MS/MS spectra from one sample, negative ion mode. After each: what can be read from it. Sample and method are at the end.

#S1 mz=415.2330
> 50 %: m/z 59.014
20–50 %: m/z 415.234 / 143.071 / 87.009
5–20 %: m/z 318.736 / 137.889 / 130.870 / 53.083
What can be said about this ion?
Assigned ions: 143.071 C7H11O3-, 87.009 C3H3O3-, 59.014 C2H3O2-. The ion is C21H35O8-. Estimated probability 0.98. RT 16.8 min. Energy setting: 30.

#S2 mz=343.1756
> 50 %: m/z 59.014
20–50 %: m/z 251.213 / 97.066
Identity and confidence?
Fragment formulas: 97.066 C6H9O-, 59.014 C2H3O2-. The ion is C17H27O7-. Estimated probability 0.93. RT 16.8 min. Energy setting: 30.

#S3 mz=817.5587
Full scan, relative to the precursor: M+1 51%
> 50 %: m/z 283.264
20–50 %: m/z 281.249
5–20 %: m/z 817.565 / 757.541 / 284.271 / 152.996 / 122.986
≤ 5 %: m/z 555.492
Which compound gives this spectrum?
Not annotated. RT 16.8 min. Energy setting: 30.

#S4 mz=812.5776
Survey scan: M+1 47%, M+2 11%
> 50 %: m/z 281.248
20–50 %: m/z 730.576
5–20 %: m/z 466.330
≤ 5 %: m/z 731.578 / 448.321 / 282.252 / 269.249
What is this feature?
Not annotated. RT 16.8 min. Energy setting: 30.

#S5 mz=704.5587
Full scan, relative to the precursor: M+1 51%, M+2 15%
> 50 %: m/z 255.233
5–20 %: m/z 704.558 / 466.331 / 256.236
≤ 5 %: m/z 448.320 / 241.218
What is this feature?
The ion is C39H79NO7P-. Class: Glycerophospholipids. Estimated probability 0.98. RT 16.8 min. Energy setting: 30.

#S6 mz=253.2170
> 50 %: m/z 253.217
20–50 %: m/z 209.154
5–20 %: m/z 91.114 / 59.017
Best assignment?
The ion is C16H29O2-. Possibly formed in the source. Estimated probability 1.00. RT 16.8 min. Energy setting: 30.

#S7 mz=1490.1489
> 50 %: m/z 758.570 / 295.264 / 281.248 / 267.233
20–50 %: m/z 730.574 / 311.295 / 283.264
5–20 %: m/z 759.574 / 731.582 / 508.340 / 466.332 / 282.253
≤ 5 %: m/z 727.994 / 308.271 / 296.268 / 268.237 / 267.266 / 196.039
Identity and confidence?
No annotation. RT 16.8 min. Energy setting: 30.

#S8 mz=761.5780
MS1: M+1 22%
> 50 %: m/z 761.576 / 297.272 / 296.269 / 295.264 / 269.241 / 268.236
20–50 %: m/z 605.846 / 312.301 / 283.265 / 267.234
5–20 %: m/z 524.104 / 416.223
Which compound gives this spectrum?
No confident match or formula. RT 16.8 min. Energy setting: 30.

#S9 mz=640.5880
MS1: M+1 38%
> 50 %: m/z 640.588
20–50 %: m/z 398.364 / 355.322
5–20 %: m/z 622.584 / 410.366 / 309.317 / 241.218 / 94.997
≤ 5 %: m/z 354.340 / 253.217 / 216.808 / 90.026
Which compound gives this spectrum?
Peaks explained: 398.364 C24H48NO3-, 355.322 C22H43O3-, 309.317 C21H41O-. [M-H]- of Cer 39:0;O4, C39H79NO5. Estimated probability 0.96. RT 16.8 min. Energy setting: 30.

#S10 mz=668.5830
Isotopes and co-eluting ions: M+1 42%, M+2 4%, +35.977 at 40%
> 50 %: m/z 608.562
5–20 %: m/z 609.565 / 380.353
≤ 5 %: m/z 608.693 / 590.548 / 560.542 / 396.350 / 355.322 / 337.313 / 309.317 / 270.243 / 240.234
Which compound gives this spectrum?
Peaks explained: 608.562 C38H74NO4-, 560.542 C37H70NO2-, 380.353 C24H46NO2-, 309.317 C21H41O-. The ion is C40H78NO6-. Estimated probability 1.00. RT 16.8 min. Energy setting: 30.

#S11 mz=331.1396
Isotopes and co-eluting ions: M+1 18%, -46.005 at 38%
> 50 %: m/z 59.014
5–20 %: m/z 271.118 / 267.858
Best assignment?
Main product ions: 271.118 C13H19O6-, 59.014 C2H3O2-. The ion is C15H23O8-. Estimated probability 0.91. RT 16.8 min. Energy setting: 30.

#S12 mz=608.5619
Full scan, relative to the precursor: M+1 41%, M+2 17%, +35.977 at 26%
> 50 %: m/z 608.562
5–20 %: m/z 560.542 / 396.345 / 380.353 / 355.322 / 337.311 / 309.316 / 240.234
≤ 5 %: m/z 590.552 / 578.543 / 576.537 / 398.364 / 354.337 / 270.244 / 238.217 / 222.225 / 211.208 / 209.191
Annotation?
Main product ions: 560.542 C37H70NO2-, 380.353 C24H46NO2-, 355.322 C22H43O3-, 337.311 C22H41O2-, 309.316 C21H41O-, 240.234 C15H30NO-. The ion is C38H74NO4-. Estimated probability 1.00. RT 16.8 min. Energy setting: 30.

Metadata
Species: Caenorhabditis elegans
Acquired on: Thermo Orbitrap ID-X Tribrid
This injection: material: whole worms (day 1 adults); method: negative mode lipidomics, C18; genotype: wild type; medium: NGM plates with OP50, 51 mM NaCl; time: day 1 adult; sample source: C.Elegans tissue
Title: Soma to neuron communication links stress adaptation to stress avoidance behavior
